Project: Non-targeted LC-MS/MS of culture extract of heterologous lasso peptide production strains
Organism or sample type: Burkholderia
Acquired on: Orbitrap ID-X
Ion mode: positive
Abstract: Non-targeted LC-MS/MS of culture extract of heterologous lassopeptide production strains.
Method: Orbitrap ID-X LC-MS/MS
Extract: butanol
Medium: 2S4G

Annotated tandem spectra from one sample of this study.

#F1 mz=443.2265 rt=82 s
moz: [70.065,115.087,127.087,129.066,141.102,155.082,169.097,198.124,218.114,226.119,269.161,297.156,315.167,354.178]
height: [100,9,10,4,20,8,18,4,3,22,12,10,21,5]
ann: ["C4H8N+","C5H11N2O+","C6H11N2O+",null,"C7H13N2O+","C7H11N2O2+","C8H13N2O2+",null,null,"C10H16N3O3+","C12H21N4O3+","C13H21N4O4+","C13H23N4O5+","C15H24N5O5+"]
Annotation: Likely formula C18H30N6O7 ([M+H]+, ion C18H31N6O7+). Class: Polypeptides. (p = 0.99).
Candidates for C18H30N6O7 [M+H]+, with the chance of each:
CC(N)C(=O)NCC(=O)N1CCCC1C(=O)NC(C)C(=O)NCC(=O)NC(C)C(=O)O (in silico), p=0.13
something else, p=0.87

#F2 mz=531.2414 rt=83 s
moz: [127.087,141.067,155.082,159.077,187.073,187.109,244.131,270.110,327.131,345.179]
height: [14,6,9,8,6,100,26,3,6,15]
ann: ["C6H11N2O+","C6H9N2O2+","C7H11N2O2+","C6H11N2O3+","C8H7N6+","C8H15N2O3+",null,null,"C13H19N4O6+",null]
Annotation: Likely formula C21H34N6O10 ([M+H]+, ion C21H35N6O10+). Class: Polypeptides. (p = 0.98)

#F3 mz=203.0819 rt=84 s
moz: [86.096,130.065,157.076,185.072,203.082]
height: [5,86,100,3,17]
ann: [null,"C9H8N+","C10H9N2+",null,"C11H11N2O2+ (precursor)"]
Annotation: The ion is C11H11N2O2+. (p = 1.00).
Candidates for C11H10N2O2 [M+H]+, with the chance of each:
Imino-tryptophan, N=C(Cc1c[nH]c2ccccc12)C(=O)O, p=0.11
something else, p=0.89

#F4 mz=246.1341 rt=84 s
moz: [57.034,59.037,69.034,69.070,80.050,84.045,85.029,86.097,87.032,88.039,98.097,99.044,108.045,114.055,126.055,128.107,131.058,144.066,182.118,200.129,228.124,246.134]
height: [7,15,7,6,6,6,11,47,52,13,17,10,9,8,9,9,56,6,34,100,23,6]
ann: ["C3H5O+",null,"C4H5O+","C5H9+","C5H6N+","C4H6NO+","C4H5O2+","C5H12N+",null,"C3H6NO2+","C6H12N+","C5H7O2+","C6H6NO+","C5H8NO2+","C6H8NO2+","C7H14NO+",null,"C6H10NO3+","C10H16NO2+","C10H18NO3+","C11H18NO4+","C11H20NO5+ (precursor)"]
Annotation: The ion is C11H20NO5+. (p = 1.00)

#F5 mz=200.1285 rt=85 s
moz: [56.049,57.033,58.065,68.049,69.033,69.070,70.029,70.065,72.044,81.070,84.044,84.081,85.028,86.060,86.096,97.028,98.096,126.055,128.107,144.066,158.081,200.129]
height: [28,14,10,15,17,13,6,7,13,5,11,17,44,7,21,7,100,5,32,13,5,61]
ann: ["C3H6N+","C3H5O+","C3H8N+","C4H6N+","C4H5O+","C5H9+","C3H4NO+","C4H8N+","C3H6NO+","C6H9+","C4H6NO+","C5H10N+","C4H5O2+","C4H8NO+","C5H12N+","C5H5O2+","C6H12N+","C6H8NO2+","C7H14NO+","C6H10NO3+","C7H12NO3+","C10H18NO3+ (precursor)"]
Annotation: The ion is C10H18NO3+. May be an in-source fragment. (p = 1.00) May be an in-source fragment of F4.

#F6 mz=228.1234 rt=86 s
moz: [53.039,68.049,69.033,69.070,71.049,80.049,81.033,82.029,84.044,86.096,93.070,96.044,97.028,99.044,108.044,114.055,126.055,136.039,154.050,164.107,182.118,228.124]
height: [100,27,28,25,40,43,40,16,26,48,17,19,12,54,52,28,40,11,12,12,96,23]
ann: ["C4H5+","C4H6N+","C4H5O+","C5H9+","C4H7O+","C5H6N+","C5H5O+","C4H4NO+","C4H6NO+","C5H12N+","C7H9+","C5H6NO+","C5H5O2+","C5H7O2+","C6H6NO+","C5H8NO2+","C6H8NO2+",null,"C7H8NO3+","C10H14NO+","C10H16NO2+","C11H18NO4+ (precursor)"]
Annotation: The ion is C11H18NO4+. May be an in-source fragment. (p = 1.00) Possibly an in-source product of F4.

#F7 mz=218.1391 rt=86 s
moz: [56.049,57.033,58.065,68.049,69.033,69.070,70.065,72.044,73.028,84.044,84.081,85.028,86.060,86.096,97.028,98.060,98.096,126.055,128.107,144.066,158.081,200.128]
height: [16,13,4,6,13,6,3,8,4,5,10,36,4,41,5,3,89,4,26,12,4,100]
ann: ["C3H6N+","C3H5O+","C3H8N+","C4H6N+","C4H5O+","C5H9+",null,"C3H6NO+",null,"C4H6NO+","C5H10N+","C4H5O2+","C4H8NO+","C5H12N+","C5H5O2+",null,"C6H12N+",null,"C7H14NO+","C6H10NO3+","C7H12NO3+","C10H18NO3+"]
Annotation: The ion is C10H20NO4+. (p = 1.00)

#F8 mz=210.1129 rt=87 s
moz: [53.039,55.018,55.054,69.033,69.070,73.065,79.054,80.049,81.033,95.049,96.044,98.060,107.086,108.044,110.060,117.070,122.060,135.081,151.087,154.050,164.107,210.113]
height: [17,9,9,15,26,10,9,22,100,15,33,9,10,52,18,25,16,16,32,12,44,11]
ann: ["C4H5+","C3H3O+","C4H7+","C4H5O+","C5H9+","C4H9O+","C6H7+","C5H6N+","C5H5O+","C6H7O+","C5H6NO+","C5H8NO+","C8H11+","C6H6NO+","C6H8NO+","C9H9+","C7H8NO+","C9H11O+",null,"C7H8NO3+","C10H14NO+","C11H16NO3+ (precursor)"]
Annotation: The ion is C11H16NO3+. (p = 1.00)

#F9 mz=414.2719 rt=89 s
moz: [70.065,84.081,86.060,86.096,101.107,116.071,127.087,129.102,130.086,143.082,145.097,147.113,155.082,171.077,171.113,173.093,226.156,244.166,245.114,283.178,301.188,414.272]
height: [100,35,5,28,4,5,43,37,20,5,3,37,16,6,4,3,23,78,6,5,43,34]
ann: ["C4H8N+","C5H10N+","C4H8NO+","C5H12N+","C5H13N2+","C5H10NO2+","C6H11N2O+","C6H13N2O+","C6H12NO2+","C6H11N2O2+",null,"C6H15N2O2+","C7H11N2O2+","C7H11N2O3+",null,null,"C11H20N3O2+","C11H22N3O3+","C10H17N2O5+","C13H23N4O3+","C13H25N4O4+","C19H36N5O5+ (precursor)"]
Annotation: Likely formula C19H35N5O5 ([M+H]+, ion C19H36N5O5+). Class: Polypeptides. (p = 1.00)

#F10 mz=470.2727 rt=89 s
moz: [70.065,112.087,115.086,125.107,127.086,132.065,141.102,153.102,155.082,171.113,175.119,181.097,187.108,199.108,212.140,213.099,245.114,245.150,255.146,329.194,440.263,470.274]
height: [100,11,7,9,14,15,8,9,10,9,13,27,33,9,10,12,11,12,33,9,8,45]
ann: ["C4H8N+","C5H10N3+","C5H11N2O+","C7H13N2+","C6H11N2O+","C5H10NO3+","C7H13N2O+","C8H13N2O+","C7H11N2O2+","C8H15N2O2+","C6H15N4O2+","C9H13N2O2+","C8H15N2O3+","C9H15N2O3+","C10H18N3O2+","C8H13N4O3+","C10H17N2O5+",null,"C11H19N4O3+","C13H25N6O4+","C19H34N7O5+","C20H36N7O6+ (precursor)"]
Annotation: Likely formula C20H35N7O6 ([M+H]+, ion C20H36N7O6+). (p = 0.97)

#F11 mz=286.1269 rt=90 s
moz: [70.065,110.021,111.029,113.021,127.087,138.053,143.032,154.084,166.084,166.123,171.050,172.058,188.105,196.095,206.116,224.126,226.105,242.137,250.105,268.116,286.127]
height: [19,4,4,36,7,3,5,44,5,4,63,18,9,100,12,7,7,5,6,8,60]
ann: ["C4H8N+",null,null,"C3H6NaO3+",null,null,"C4H8NaO4+","C6H13NNaO2+","C7H13NNaO2+",null,null,"C5H11NNaO4+",null,"C8H15NNaO3+","C10H17NNaO2+","C10H19NNaO3+","C9H17NNaO4+","C10H21NNaO4+",null,"C11H19NNaO5+","C11H21NNaO6+ (precursor)"]
Annotation: The ion is C11H21NNaO6+. Class: Carboxylic acids and derivatives. (p = 0.94)

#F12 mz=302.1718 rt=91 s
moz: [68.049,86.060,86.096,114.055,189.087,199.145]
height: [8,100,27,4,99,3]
ann: ["C4H6N+","C4H8NO+","C5H12N+","C5H8NO2+","C7H13N2O4+",null]
Annotation: Likely formula C13H23N3O5 ([M+H]+, ion C13H24N3O5+). Class: Carboxylic acids and derivatives. (p = 1.00).
Candidates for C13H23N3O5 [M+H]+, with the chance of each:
CC(C)CC(N)C(=O)N1CC(O)CC1C(=O)NCC(=O)O (in silico), p=0.09
CCC(C)C(N)C(=O)N1CC(O)CC1C(=O)NCC(=O)O (in silico), p=0.06
something else, p=0.85

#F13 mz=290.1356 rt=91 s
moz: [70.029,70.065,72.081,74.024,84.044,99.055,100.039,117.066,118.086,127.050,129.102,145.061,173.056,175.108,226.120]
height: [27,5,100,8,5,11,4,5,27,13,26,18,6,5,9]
ann: ["C3H4NO+","C4H8N+","C4H10N+","C2H4NO2+","C4H6NO+","C4H7N2O+","C4H6NO2+","C4H9N2O2+","C5H12NO2+","C5H7N2O2+","C6H13N2O+","C5H9N2O3+","C6H9N2O4+","C7H15N2O3+",null]
Annotation: Likely formula C11H19N3O6 ([M+H]+, ion C11H20N3O6+). (p = 0.98).
Candidates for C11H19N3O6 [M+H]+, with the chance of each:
Asp-Gly-Val, CC(C)C(NC(=O)CNC(=O)C(N)CC(=O)O)C(=O)O, p=0.14
CC(C)C(NC(=O)CNC(=O)CC(N)C(=O)O)C(=O)O (in silico), p=0.04
something else, p=0.82

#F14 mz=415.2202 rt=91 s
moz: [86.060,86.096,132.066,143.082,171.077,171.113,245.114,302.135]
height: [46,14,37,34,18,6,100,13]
ann: ["C4H8NO+","C5H12N+","C5H10NO3+","C6H11N2O2+","C7H11N2O3+","C8H15N2O2+","C10H17N2O5+","C12H20N3O6+"]
Annotation: Likely formula C18H30N4O7 ([M+H]+, ion C18H31N4O7+). (p = 0.95).
Candidates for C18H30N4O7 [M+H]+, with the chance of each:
CCC(C)C(N)C(=O)NCC(=O)N1CC(O)CC1C(=O)N1CC(O)CC1C(=O)O (in silico), p=0.16
something else, p=0.84

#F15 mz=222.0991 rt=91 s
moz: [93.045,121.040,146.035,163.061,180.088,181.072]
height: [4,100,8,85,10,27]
ann: [null,"C6H5N2O+","C7H4N3O+","C7H7N4O+","C7H10N5O+","C7H9N4O2+"]
Annotation: Likely formula C9H11N5O2 ([M+H]+, ion C9H12N5O2+). (p = 1.00).
Candidates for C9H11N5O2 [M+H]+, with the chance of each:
CC(=O)NCC1C=Nc2[nH]c(=N)nc(O)c21 (in silico), p=0.20
something else, p=0.80

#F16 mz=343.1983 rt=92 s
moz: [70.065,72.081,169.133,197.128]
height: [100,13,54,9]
ann: ["C4H8N+","C4H10N+","C9H17N2O+","C10H17N2O2+"]
Annotation: Likely formula C15H26N4O5 ([M+H]+, ion C15H27N4O5+). (p = 0.99).
Candidates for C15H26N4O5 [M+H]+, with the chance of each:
CC(NC(=O)CNC(=O)C(NC(=O)C1CCCN1)C(C)C)C(=O)O (in silico), p=0.19
something else, p=0.81

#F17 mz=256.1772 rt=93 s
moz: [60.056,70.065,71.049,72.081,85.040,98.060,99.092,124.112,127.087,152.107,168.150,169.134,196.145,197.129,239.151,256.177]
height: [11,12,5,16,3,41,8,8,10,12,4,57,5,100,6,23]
ann: [null,"C4H8N+","C4H7O+","C4H10N+",null,"C5H8NO+","C5H11N2+","C8H14N+","C6H11N2O+","C9H14NO+",null,"C9H17N2O+","C10H18N3O+","C10H17N2O2+","C11H19N4O2+","C11H22N5O2+ (precursor)"]
Annotation: Likely formula C11H21N5O2 ([M+H]+, ion C11H22N5O2+). (p = 0.99).
Candidates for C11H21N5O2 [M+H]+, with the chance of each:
CC(C)C1NC(=O)C(CCCNC(=N)N)NC1=O (in silico), p=0.20
something else, p=0.80

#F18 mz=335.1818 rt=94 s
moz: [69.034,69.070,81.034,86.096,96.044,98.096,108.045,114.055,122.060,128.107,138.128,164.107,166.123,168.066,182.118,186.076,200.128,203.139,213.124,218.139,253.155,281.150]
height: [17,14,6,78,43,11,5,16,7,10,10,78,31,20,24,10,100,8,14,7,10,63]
ann: ["C4H5O+","C5H9+","C5H5O+","C5H12N+","C5H6NO+","C6H12N+","C6H6NO+","C5H8NO2+","C7H8NO+","C7H14NO+","C9H16N+","C10H14NO+","C10H16NO+","C8H10NO3+","C10H16NO2+","C8H12NO4+","C10H18NO3+","C9H19N2O3+","C10H17N2O3+","C10H20NO4+","C13H21N2O3+","C14H21N2O4+"]
Annotation: Likely formula C14H26N2O7 ([M+H]+, ion C14H27N2O7+). (p = 0.92)

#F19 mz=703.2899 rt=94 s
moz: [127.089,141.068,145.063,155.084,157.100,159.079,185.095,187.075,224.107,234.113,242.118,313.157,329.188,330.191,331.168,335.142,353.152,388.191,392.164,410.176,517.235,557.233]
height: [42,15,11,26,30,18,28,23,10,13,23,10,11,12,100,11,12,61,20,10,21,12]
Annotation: Not annotated.

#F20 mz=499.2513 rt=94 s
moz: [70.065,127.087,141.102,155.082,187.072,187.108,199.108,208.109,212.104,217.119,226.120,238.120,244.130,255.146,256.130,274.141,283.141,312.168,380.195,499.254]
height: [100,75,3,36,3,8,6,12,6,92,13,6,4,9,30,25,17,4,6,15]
ann: ["C4H8N+","C6H11N2O+",null,"C7H11N2O2+",null,"C8H15N2O3+","C9H15N2O3+","C10H14N3O2+","C9H14N3O3+",null,"C10H16N3O3+","C11H16N3O3+",null,"C11H19N4O3+","C11H18N3O4+",null,"C14H21NO5+•",null,null,"C21H35N6O8+ (precursor)"]
Annotation: Likely formula C21H34N6O8 ([M+H]+, ion C21H35N6O8+). (p = 0.99).
Candidates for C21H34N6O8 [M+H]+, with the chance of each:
CC(NC(=O)C1CCCN1C(=O)CN)C(=O)NCC(=O)N1CCCC1C(=O)NC(C(=O)O)C(C)O (in silico), p=0.11
something else, p=0.89
